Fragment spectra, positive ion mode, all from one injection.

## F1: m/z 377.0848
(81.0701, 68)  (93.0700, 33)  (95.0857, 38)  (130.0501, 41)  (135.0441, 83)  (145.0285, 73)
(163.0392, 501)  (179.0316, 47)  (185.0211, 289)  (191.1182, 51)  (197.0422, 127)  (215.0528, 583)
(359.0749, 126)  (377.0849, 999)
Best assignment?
[M+Na]+ of C16H18O9. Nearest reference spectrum Chlorogenic Acid, O=C(C=Cc1ccc(O)c(O)c1)OC1CC(O)(C(=O)O)CC(O)C1O; the fit is partial, so an isomer is as likely. Could also be Cryptochlorogenic acid (O=C(C=Cc1ccc(O)c(O)c1)OC1C(O)CC(O)(C(=O)O)CC1O). Class: Organic oxygen compounds > Organooxygen compounds. RT 8.6 min.
Peak assignments: 377.0849: precursor | 359.0749: C16H16NaO8+ loss of H2O | 215.0528: C7H12NaO6+ | 197.0422: C7H10NaO5+ | 185.0211: C9H6NaO3+ | 179.0316: C7H8NaO4+ | 163.0392: C9H7O3+

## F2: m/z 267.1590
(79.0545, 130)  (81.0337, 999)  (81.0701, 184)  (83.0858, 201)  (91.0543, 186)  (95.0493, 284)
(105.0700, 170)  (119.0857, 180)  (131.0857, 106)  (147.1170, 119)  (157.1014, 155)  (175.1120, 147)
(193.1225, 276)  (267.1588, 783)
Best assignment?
Composition C15H23O4+; not identified further. RT 8.9 min.
Peak assignments: 267.1588: precursor | 193.1225: C12H17O2+ loss of C3H6O2 | 175.1120: C12H15O+ loss of C3H8O3 | 157.1014: C12H13+ | 147.1170: C11H15+ | 131.0857: C10H11+ | 119.0857: C9H11+ | 105.0700: C8H9+ | 95.0493: C6H7O+ | 91.0543: C7H7+ | 83.0858: C6H11+ | 81.0701: C6H9+ | 81.0337: C5H5O+ | 79.0545: C6H7+

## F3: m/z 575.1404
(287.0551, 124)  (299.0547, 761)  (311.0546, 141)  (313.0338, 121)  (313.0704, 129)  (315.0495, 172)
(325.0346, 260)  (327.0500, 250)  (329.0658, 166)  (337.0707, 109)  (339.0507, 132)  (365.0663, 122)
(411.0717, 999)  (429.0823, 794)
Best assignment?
C27H27O14+; most likely C27H26O14 as [M+H]+. No structure assigned. Class: Flavonoids. RT 9.1 min.
Peak assignments: 429.0823: C21H17O10+ | 411.0717: C21H15O9+ | 365.0663: C20H13O7+ | 339.0507: C18H11O7+ | 337.0707: C19H13O6+ | 329.0658: C17H13O7+ | 327.0500: C17H11O7+ | 325.0346: C17H9O7+ | 315.0495: C16H11O7+ | 313.0704: C17H13O6+ | 313.0338: C16H9O7+ | 311.0546: C17H11O6+ | 299.0547: C16H11O6+ | 287.0551: C15H11O6+

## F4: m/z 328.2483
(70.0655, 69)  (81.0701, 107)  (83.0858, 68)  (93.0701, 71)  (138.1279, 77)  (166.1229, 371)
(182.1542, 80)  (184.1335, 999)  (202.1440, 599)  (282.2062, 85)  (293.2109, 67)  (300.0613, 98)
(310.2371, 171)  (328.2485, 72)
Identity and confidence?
C18H34NO4+; most likely C18H33NO4 as [M+H]+. No structure assigned. RT 8.7 min.
Peak assignments: 328.2485: precursor | 310.2371: C18H32NO3+ loss of H2O | 293.2109: C18H29O3+ loss of H2O + NH3 | 282.2062: C16H28NO3+ loss of C2H6O | 202.1440: C10H20NO3+ | 184.1335: C10H18NO2+ | 182.1542: C11H20NO+ | 166.1229: C10H16NO+ | 138.1279: C9H16N+ | 93.0701: C7H9+ | 83.0858: C6H11+ | 81.0701: C6H9+ | 70.0655: C4H8N+

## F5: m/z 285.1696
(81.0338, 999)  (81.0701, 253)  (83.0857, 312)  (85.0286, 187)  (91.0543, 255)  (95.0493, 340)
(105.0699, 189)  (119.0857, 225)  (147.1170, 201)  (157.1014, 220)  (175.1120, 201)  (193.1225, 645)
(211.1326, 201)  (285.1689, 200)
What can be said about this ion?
Composition C15H25O5+; not identified further. RT 9.0 min.
Peak assignments: 285.1689: precursor | 211.1326: C12H19O3+ loss of C3H6O2 | 193.1225: C12H17O2+ loss of C3H8O3 | 175.1120: C12H15O+ | 157.1014: C12H13+ | 147.1170: C11H15+ | 119.0857: C9H11+ | 105.0699: C8H9+ | 95.0493: C6H7O+ | 91.0543: C7H7+ | 85.0286: C4H5O2+ | 83.0857: C6H11+ | 81.0701: C6H9+ | 81.0338: C5H5O+

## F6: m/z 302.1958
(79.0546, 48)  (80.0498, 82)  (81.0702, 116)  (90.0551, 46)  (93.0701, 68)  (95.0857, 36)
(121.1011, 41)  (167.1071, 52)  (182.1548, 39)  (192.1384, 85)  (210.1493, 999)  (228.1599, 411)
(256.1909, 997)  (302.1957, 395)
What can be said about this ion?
C15H28NO5+; most likely C15H27NO5 as [M+H]+. No structure assigned. RT 8.9 min.
Peak assignments: 302.1957: precursor | 256.1909: C14H26NO3+ loss of CH2O2 | 228.1599: C12H22NO3+ loss of C3H6O2 | 210.1493: C12H20NO2+ loss of C3H8O3 | 192.1384: C12H18NO+ | 167.1071: C10H15O2+ | 93.0701: C7H9+ | 90.0551: C3H8NO2+ | 81.0702: C6H9+ | 80.0498: C5H6N+ | 79.0546: C6H7+

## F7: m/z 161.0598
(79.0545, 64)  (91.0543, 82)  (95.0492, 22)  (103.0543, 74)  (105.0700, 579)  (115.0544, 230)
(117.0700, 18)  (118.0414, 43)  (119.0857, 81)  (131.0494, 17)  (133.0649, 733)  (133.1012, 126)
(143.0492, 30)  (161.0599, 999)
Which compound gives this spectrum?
Composition C10H9O2+; not identified further. RT 9.2 min.
Peak assignments: 161.0599: precursor | 143.0492: C10H7O+ loss of H2O | 133.0649: C9H9O+ loss of CO | 115.0544: C9H7+ loss of CH2O2 | 105.0700: C8H9+ loss of C2O2 | 103.0543: C8H7+ loss of C2H2O2 | 91.0543: C7H7+ loss of C3H2O2 | 79.0545: C6H7+ loss of C4H2O2

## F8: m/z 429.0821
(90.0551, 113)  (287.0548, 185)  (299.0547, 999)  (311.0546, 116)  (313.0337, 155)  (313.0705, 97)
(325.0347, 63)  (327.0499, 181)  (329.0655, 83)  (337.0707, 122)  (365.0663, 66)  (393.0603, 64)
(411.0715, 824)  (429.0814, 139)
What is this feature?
Composition C21H17O10+; not identified further. Class: Flavonoids. RT 9.1 min.
Peak assignments: 429.0814: precursor | 411.0715: C21H15O9+ loss of H2O | 393.0603: C21H13O8+ loss of 2 H2O | 365.0663: C20H13O7+ loss of CH2O2 + H2O | 337.0707: C19H13O6+ loss of C2H4O4 | 329.0655: C17H13O7+ | 327.0499: C17H11O7+ | 325.0347: C17H9O7+ | 313.0705: C17H13O6+ | 313.0337: C16H9O7+ | 311.0546: C17H11O6+ | 299.0547: C16H11O6+ | 287.0548: C15H11O6+

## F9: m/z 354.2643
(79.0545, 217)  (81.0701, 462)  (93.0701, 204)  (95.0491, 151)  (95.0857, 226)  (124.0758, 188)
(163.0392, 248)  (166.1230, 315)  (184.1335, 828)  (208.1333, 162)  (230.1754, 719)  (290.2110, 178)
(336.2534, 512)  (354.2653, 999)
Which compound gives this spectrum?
Composition C20H36NO4+; not identified further. RT 9.0 min.
Peak assignments: 354.2653: precursor | 336.2534: C20H34NO3+ loss of H2O | 290.2110: C18H28NO2+ loss of C2H8O2 | 230.1754: C12H24NO3+ | 208.1333: C12H18NO2+ | 184.1335: C10H18NO2+ | 166.1230: C10H16NO+ | 163.0392: C9H7O3+ | 124.0758: C7H10NO+ | 95.0857: C7H11+ | 95.0491: C6H7O+ | 93.0701: C7H9+ | 81.0701: C6H9+ | 79.0545: C6H7+

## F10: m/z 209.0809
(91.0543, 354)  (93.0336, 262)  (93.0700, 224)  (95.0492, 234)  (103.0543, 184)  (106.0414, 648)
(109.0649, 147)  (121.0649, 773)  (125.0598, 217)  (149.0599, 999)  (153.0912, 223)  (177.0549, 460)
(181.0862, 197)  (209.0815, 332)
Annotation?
Composition C11H13O4+; not identified further. RT 8.9 min.
Peak assignments: 209.0815: precursor | 181.0862: C10H13O3+ loss of CO | 177.0549: C10H9O3+ loss of CH4O | 153.0912: C9H13O2+ loss of C2O2 | 149.0599: C9H9O2+ loss of C2H4O2 | 125.0598: C7H9O2+ loss of C4H4O2 | 121.0649: C8H9O+ loss of C3H4O3 | 109.0649: C7H9O+ | 106.0414: C7H6O+• | 103.0543: C8H7+ | 95.0492: C6H7O+ | 93.0700: C7H9+ | 93.0336: C6H5O+ | 91.0543: C7H7+

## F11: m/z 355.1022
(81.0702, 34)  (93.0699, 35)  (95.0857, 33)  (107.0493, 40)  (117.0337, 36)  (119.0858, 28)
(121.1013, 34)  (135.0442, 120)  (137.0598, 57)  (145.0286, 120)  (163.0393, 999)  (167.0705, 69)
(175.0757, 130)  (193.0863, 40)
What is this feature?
Level 3: C16H18O9 | [M+H]+ | Chlorogenic Acid or isomer | O=C(C=Cc1ccc(O)c(O)c1)OC1CC(O)(C(=O)O)CC(O)C1O The isomer Cryptochlorogenic acid (O=C(C=Cc1ccc(O)c(O)c1)OC1C(O)CC(O)(C(=O)O)CC1O) fits about as well. (Organic oxygen compounds > Organooxygen compounds). RT 8.7 min.
Peak assignments: 163.0393: C9H7O3+ | 145.0286: C9H5O2+ | 135.0442: C8H7O2+ | 117.0337: C8H5O+ | 107.0493: C7H7O+

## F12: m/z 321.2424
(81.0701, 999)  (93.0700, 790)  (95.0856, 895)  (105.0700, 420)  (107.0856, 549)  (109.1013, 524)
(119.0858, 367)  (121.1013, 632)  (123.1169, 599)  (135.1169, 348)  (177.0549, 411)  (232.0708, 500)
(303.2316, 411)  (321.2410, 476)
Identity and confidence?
Composition C20H33O3+; not identified further. RT 9.0 min.
Peak assignments: 321.2410: precursor | 303.2316: C20H31O2+ loss of H2O | 135.1169: C10H15+ | 123.1169: C9H15+ | 119.0858: C9H11+ | 109.1013: C8H13+ | 107.0856: C8H11+ | 105.0700: C8H9+ | 95.0856: C7H11+ | 93.0700: C7H9+ | 81.0701: C6H9+

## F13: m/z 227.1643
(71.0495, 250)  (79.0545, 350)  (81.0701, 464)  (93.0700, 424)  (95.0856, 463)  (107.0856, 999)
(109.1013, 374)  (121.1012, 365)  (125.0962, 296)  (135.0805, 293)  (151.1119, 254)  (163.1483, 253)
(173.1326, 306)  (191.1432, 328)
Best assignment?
Composition C13H23O3+; not identified further. RT 8.8 min.
Peak assignments: 191.1432: C13H19O+ loss of 2 H2O | 173.1326: C13H17+ loss of 3 H2O | 163.1483: C12H19+ loss of CH2O2 + H2O | 151.1119: C10H15O+ loss of C3H8O2 | 125.0962: C8H13O+ | 109.1013: C8H13+ | 107.0856: C8H11+ | 95.0856: C7H11+ | 93.0700: C7H9+ | 81.0701: C6H9+ | 79.0545: C6H7+ | 71.0495: C4H7O+

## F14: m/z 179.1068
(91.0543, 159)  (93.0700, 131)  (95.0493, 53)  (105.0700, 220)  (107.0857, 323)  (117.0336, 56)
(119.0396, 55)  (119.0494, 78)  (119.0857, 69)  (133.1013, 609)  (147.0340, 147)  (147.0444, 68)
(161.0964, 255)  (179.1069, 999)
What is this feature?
Composition C11H15O2+; not identified further. RT 9.1 min.
Peak assignments: 179.1069: precursor | 161.0964: C11H13O+ loss of H2O | 133.1013: C10H13+ loss of CH2O2 | 119.0857: C9H11+ loss of C2H4O2 | 119.0494: C8H7O+ loss of C3H8O | 117.0336: C8H5O+ loss of C3H10O | 107.0857: C8H11+ loss of C3H4O2 | 105.0700: C8H9+ loss of C3H6O2 | 95.0493: C6H7O+ loss of C5H8O | 93.0700: C7H9+ loss of C4H6O2 | 91.0543: C7H7+ loss of C4H8O2

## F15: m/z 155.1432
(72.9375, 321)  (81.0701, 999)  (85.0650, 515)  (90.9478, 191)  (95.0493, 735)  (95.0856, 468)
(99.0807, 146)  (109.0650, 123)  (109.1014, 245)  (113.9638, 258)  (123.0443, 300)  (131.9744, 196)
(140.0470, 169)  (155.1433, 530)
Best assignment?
Composition C10H19O+; not identified further. RT 8.9 min.
Structure candidates for C10H18O [M+H]+, most likely first: Eucalyptol, CC12CCC(CC1)C(C)(C)O2 0.22 | 1,4-Cineole, CC(C)C12CCC(C)(CC1)O2 0.14 | 4-Thujanol, CC(C)C12CCC(C)(O)C1C2 0.08 | menthone, CC1CCC(C(C)C)C(=O)C1 0.04 | beta-Terpineol, C=C(C)C1CCC(C)(O)CC1 0.03 | other 0.49
Peak assignments: 155.1433: precursor | 109.1014: C8H13+ loss of C2H6O | 99.0807: C6H11O+ loss of C4H8 | 95.0856: C7H11+ loss of C3H8O | 85.0650: C5H9O+ loss of C5H10 | 81.0701: C6H9+ loss of C4H10O

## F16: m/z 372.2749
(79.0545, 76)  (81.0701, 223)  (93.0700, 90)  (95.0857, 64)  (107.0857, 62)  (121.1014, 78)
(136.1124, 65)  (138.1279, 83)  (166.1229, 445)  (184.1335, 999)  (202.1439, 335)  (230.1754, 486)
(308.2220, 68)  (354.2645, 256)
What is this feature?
C20H38NO5+; most likely C20H37NO5 as [M+H]+. No structure assigned. RT 8.9 min.
Peak assignments: 354.2645: C20H36NO4+ loss of H2O | 308.2220: C18H30NO3+ loss of C2H8O2 | 230.1754: C12H24NO3+ | 202.1439: C10H20NO3+ | 184.1335: C10H18NO2+ | 166.1229: C10H16NO+ | 138.1279: C9H16N+ | 136.1124: C9H14N+ | 107.0857: C8H11+ | 95.0857: C7H11+ | 93.0700: C7H9+ | 81.0701: C6H9+ | 79.0545: C6H7+

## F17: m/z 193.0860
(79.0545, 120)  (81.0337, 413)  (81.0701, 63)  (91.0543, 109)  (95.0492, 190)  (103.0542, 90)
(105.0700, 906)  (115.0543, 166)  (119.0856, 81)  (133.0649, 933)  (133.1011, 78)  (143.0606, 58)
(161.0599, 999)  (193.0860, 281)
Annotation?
Composition C11H13O3+; not identified further. May be an in-source fragment. RT 8.6 min.
Peak assignments: 193.0860: precursor | 161.0599: C10H9O2+ loss of CH4O | 133.0649: C9H9O+ loss of C2H4O2 | 119.0856: C9H11+ loss of C2H2O3 | 115.0543: C9H7+ loss of C2H6O3 | 105.0700: C8H9+ loss of C3H4O3 | 103.0542: C8H7+ loss of C3H6O3 | 95.0492: C6H7O+ loss of C5H6O2 | 91.0543: C7H7+ | 81.0701: C6H9+ | 81.0337: C5H5O+ | 79.0545: C6H7+

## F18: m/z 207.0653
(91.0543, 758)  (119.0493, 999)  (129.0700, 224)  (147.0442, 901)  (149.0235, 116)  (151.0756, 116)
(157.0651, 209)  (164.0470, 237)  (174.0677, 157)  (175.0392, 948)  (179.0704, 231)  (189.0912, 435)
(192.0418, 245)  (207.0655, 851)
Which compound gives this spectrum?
Composition C11H11O4+; not identified further. Class: Cinnamic acids and derivatives. RT 8.6 min.
Peak assignments: 207.0655: precursor | 192.0418: C10H8O4+• | 179.0704: C10H11O3+ loss of CO | 175.0392: C10H7O3+ loss of CH4O | 164.0470: C9H8O3+• | 151.0756: C9H11O2+ loss of C2O2 | 149.0235: C8H5O3+ loss of C3H6O | 147.0442: C9H7O2+ loss of C2H4O2 | 129.0700: C10H9+ loss of CH2O4 | 119.0493: C8H7O+ loss of C3H4O3 | 91.0543: C7H7+

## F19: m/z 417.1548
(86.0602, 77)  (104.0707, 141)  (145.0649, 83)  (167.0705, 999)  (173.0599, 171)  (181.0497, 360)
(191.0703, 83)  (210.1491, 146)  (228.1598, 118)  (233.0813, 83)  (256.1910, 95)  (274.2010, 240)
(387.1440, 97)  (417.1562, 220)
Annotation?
Composition C22H25O8+; not identified further. Class: Furanoid lignans. RT 9.0 min.
Peak assignments: 417.1562: precursor | 387.1440: C21H23O7+ loss of CH2O | 233.0813: C13H13O4+ | 191.0703: C11H11O3+ | 181.0497: C9H9O4+ | 173.0599: C11H9O2+ | 167.0705: C9H11O3+ | 145.0649: C10H9O+

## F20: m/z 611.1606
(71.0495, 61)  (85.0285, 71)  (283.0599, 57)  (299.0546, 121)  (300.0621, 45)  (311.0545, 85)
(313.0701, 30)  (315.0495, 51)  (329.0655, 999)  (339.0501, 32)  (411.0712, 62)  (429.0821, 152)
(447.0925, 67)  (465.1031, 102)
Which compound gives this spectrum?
Composition C27H31O16+; not identified further. Class: Flavonoids. RT 8.7 min.
Peak assignments: 465.1031: C21H21O12+ | 447.0925: C21H19O11+ | 429.0821: C21H17O10+ | 329.0655: C17H13O7+ | 315.0495: C16H11O7+ | 311.0545: C17H11O6+ | 299.0546: C16H11O6+ | 283.0599: C16H11O5+ | 85.0285: C4H5O2+ | 71.0495: C4H7O+

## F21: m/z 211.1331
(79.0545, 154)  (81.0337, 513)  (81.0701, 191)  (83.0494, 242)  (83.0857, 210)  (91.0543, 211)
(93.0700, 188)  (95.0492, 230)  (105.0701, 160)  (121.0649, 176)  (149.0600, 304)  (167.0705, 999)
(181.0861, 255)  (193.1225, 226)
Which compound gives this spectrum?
Composition C12H19O3+; not identified further. RT 8.7 min.
Peak assignments: 193.1225: C12H17O2+ loss of H2O | 181.0861: C10H13O3+ loss of C2H6 | 167.0705: C9H11O3+ loss of C3H8 | 149.0600: C9H9O2+ loss of C3H10O | 121.0649: C8H9O+ loss of C4H10O2 | 105.0701: C8H9+ | 95.0492: C6H7O+ | 93.0700: C7H9+ | 91.0543: C7H7+ | 83.0857: C6H11+ | 83.0494: C5H7O+ | 81.0701: C6H9+ | 81.0337: C5H5O+ | 79.0545: C6H7+

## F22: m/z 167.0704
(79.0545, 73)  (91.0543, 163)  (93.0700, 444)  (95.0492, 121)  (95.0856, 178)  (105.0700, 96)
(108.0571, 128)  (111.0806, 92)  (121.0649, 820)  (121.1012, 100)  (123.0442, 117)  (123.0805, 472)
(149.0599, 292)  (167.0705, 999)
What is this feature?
Composition C9H11O3+; not identified further. RT 9.2 min.
Peak assignments: 167.0705: precursor | 149.0599: C9H9O2+ loss of H2O | 123.0805: C8H11O+ loss of CO2 | 123.0442: C7H7O2+ loss of C2H4O | 121.0649: C8H9O+ loss of CH2O2 | 111.0806: C7H11O+ loss of C2O2 | 108.0571: C7H8O+• | 105.0700: C8H9+ loss of CH2O3 | 95.0856: C7H11+ loss of C2O3 | 95.0492: C6H7O+ loss of C3H4O2 | 93.0700: C7H9+ loss of C2H2O3 | 91.0543: C7H7+ loss of C2H4O3 | 79.0545: C6H7+ loss of C3H4O3

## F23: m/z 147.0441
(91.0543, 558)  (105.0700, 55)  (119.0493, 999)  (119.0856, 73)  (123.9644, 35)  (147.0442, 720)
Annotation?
Composition C9H7O2+; not identified further. May be an in-source fragment. RT 9.0 min.
Peak assignments: 147.0442: precursor | 119.0493: C8H7O+ loss of CO | 91.0543: C7H7+ loss of C2O2

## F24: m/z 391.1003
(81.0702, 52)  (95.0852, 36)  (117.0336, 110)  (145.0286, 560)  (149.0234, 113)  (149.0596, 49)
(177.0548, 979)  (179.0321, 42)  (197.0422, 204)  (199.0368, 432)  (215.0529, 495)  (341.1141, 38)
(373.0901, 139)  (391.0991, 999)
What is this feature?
Level 3: C17H20O9 | [M+Na]+ | 3-O-Feruloylquinic acid or isomer | COc1cc(C=CC(=O)OC2CC(O)(C(=O)O)CC(O)C2O)ccc1O The spectrum does not separate it from 4-Feruloylquinic acid (COc1cc(C=CC(=O)OC2C(O)CC(O)(C(=O)O)CC2O)ccc1O). Compound class: Organic oxygen compounds > Organooxygen compounds. RT 9.1 min.
Peak assignments: 391.0991: precursor | 373.0901: C17H18NaO8+ loss of H2O | 215.0529: C7H12NaO6+ | 199.0368: C10H8NaO3+ | 197.0422: C7H10NaO5+ | 179.0321: C7H8NaO4+ | 177.0548: C10H9O3+ | 149.0234: C8H5O3+ | 145.0286: C9H5O2+ | 95.0852: C7H11+ | 81.0702: C6H9+

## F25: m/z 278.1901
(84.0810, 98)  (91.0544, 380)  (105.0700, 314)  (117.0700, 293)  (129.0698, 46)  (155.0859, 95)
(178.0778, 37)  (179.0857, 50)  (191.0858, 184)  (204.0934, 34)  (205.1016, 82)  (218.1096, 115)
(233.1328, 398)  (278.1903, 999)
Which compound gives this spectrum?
Level 2: Amitriptyline | C20H23N | [M+H]+ | N(C)(C)CCC=C1c2ccccc2CCc2ccccc21 Regioisomers cannot be ruled out by MS2. Class: Benzenoids / Dibenzocycloheptenes. RT 9.0 min.
Peak assignments: 278.1903: precursor | 233.1328: C18H17+ loss of C2H7N | 218.1096: C17H14+• | 205.1016: C16H13+ from *C=C1c2ccccc2CCc2ccccc21 | 191.0858: C15H11+ loss of C5H13N | 179.0857: C14H11+ loss of C6H13N | 155.0859: C12H11+ | 129.0698: C10H9+ | 117.0700: C9H9+ | 105.0700: C8H9+ | 91.0544: C7H7+ benzyl/tropylium | 84.0810: C5H10N+

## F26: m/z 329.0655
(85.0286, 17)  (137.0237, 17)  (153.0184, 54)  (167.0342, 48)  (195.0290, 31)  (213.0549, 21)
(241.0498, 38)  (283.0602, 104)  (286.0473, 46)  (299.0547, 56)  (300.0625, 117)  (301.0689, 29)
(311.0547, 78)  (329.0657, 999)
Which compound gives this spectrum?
Composition C17H13O7+; not identified further. RT 8.8 min.
Peak assignments: 329.0657: precursor | 311.0547: C17H11O6+ loss of H2O | 300.0625: C16H12O6+• | 299.0547: C16H11O6+ loss of CH2O | 286.0473: C15H10O6+• | 283.0602: C16H11O5+ loss of CH2O2 | 241.0498: C14H9O4+ loss of C3H4O3 | 213.0549: C13H9O3+ | 195.0290: C9H7O5+ | 167.0342: C8H7O4+ | 153.0184: C7H5O4+ | 137.0237: C7H5O3+ | 85.0286: C4H5O2+

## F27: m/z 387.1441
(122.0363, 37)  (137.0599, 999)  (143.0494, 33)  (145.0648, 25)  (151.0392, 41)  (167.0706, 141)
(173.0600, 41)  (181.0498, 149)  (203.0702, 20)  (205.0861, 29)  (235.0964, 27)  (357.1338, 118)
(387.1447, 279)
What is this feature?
Composition C21H23O7+; not identified further. RT 9.1 min.
Peak assignments: 387.1447: precursor | 357.1338: C20H21O6+ loss of CH2O | 181.0498: C9H9O4+ | 173.0600: C11H9O2+ | 167.0706: C9H11O3+ | 151.0392: C8H7O3+ | 137.0599: C8H9O2+

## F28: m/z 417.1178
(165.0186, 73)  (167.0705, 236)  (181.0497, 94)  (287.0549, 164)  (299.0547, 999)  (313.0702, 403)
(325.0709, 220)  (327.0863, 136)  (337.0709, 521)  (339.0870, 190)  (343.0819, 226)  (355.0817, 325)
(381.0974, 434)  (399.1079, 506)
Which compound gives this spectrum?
Composition C21H21O9+; not identified further. Class: Flavonoids. RT 8.6 min.
Peak assignments: 399.1079: C21H19O8+ loss of H2O | 381.0974: C21H17O7+ loss of 2 H2O | 355.0817: C19H15O7+ loss of C2H6O2 | 343.0819: C18H15O7+ loss of C3H6O2 | 339.0870: C19H15O6+ loss of C2H6O3 | 337.0709: C19H13O6+ loss of C2H8O3 | 327.0863: C18H15O6+ loss of C3H6O3 | 325.0709: C18H13O6+ loss of C3H8O3 | 313.0702: C17H13O6+ | 299.0547: C16H11O6+ | 287.0549: C15H11O6+ | 181.0497: C9H9O4+ | 167.0705: C9H11O3+ | 165.0186: C8H5O4+

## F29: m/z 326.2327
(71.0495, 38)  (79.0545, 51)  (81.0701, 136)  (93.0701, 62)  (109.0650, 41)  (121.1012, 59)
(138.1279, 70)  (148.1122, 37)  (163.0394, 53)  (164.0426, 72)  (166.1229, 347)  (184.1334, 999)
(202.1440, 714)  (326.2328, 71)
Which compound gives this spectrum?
Composition C18H32NO4+; not identified further. RT 8.6 min.
Peak assignments: 326.2328: precursor | 202.1440: C10H20NO3+ | 184.1334: C10H18NO2+ | 166.1229: C10H16NO+ | 163.0394: C9H7O3+ | 138.1279: C9H16N+ | 109.0650: C7H9O+ | 93.0701: C7H9+ | 81.0701: C6H9+ | 79.0545: C6H7+

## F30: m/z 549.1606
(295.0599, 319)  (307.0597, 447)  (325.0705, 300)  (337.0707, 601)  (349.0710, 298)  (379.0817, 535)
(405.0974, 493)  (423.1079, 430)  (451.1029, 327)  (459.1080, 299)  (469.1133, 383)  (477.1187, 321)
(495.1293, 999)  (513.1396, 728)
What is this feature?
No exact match. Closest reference: Isoviolanthin, CC1OC(c2c(O)c(C3OC(CO)C(O)C(O)C3O)c3oc(-c4ccc(O)cc4)cc(=O)c3c2O)C(O)C(O)C1O ([M+H]+ 579.1708), shifted by -30.0106 (-CH2O). That gives C26H28O13 ([M+H]+). The scaffold is a hypothesis. RT 8.6 min.
Peak assignments: 513.1396: C26H25O11+ loss of 2 H2O | 495.1293: C26H23O10+ loss of 3 H2O | 477.1187: C26H21O9+ loss of H8O4 | 469.1133: C24H21O10+ loss of C2H8O3 | 459.1080: C26H19O8+ loss of H10O5 | 451.1029: C24H19O9+ loss of C2H10O4 | 423.1079: C23H19O8+ | 405.0974: C23H17O7+ | 337.0707: C19H13O6+ | 325.0705: C18H13O6+ | 307.0597: C18H11O5+ | 295.0599: C17H11O5+

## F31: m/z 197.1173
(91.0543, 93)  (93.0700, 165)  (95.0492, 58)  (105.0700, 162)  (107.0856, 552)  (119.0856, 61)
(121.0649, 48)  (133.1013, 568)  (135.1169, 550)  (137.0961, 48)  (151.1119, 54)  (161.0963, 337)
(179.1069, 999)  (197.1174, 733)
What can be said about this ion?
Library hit: Loliolide; C11H16O3; [M+H]+; CC1(C)CC(O)CC2(C)OC(=O)C=C12. Belongs to Benzofurans. RT 9.1 min.
Peak assignments: 197.1174: precursor | 179.1069: C11H15O2+ loss of H2O | 161.0963: C11H13O+ loss of 2 H2O | 151.1119: C10H15O+ loss of CH2O2 | 137.0961: C9H13O+ loss of C2H4O2 | 135.1169: C10H15+ loss of CH2O3 | 133.1013: C10H13+ loss of CH2O2 + H2O | 121.0649: C8H9O+ loss of C3H8O2 | 119.0856: C9H11+ loss of C2H6O3 | 107.0856: C8H11+ loss of C3H6O3 | 105.0700: C8H9+ loss of C3H8O3 | 95.0492: C6H7O+ | 93.0700: C7H9+ | 91.0543: C7H7+

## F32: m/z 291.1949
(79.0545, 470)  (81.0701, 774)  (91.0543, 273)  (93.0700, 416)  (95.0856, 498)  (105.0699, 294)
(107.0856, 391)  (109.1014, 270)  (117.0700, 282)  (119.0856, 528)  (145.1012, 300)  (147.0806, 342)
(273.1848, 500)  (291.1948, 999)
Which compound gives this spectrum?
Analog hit: FA 18:2;O3 | [M+H-2H2O]+ | delta -2.0157 | -H2. Ion formula C18H27O3+. Treat the relationship as a lead only. RT 8.9 min.
Peak assignments: 291.1948: precursor | 273.1848: C18H25O2+ loss of H2O | 147.0806: C10H11O+ | 145.1012: C11H13+ | 119.0856: C9H11+ | 117.0700: C9H9+ | 109.1014: C8H13+ | 107.0856: C8H11+ | 105.0699: C8H9+ | 95.0856: C7H11+ | 93.0700: C7H9+ | 91.0543: C7H7+ | 81.0701: C6H9+ | 79.0545: C6H7+

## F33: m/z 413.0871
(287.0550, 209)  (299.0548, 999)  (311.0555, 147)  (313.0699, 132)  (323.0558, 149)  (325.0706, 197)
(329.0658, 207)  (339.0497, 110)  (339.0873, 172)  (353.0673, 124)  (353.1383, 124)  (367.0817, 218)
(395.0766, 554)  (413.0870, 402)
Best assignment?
Composition C21H17O9+; not identified further. RT 8.9 min.
Peak assignments: 413.0870: precursor | 395.0766: C21H15O8+ loss of H2O | 367.0817: C20H15O7+ loss of CH2O2 | 353.0673: C19H13O7+ loss of C2H4O2 | 339.0873: C19H15O6+ loss of C2H2O3 | 339.0497: C18H11O7+ loss of C3H6O2 | 329.0658: C17H13O7+ loss of C4H4O2 | 325.0706: C18H13O6+ loss of C3H4O3 | 323.0558: C18H11O6+ loss of C3H6O3 | 313.0699: C17H13O6+ | 311.0555: C17H11O6+ | 299.0548: C16H11O6+ | 287.0550: C15H11O6+

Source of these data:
Study organism: Solanum lycopersicum
Instrument: Q Exactive
Study design: Untargeted LC-MS profiling of tomato (Solanum lycopersicum) tissues, seedlings, soil and endophytic fungi (Ampelomyces, Penicillium). The design compares plant parts and seedling stages.
Extract: methanol-water (1:1)
Method: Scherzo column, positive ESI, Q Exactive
Study: Tomato Endophyte Positive Mode
Repository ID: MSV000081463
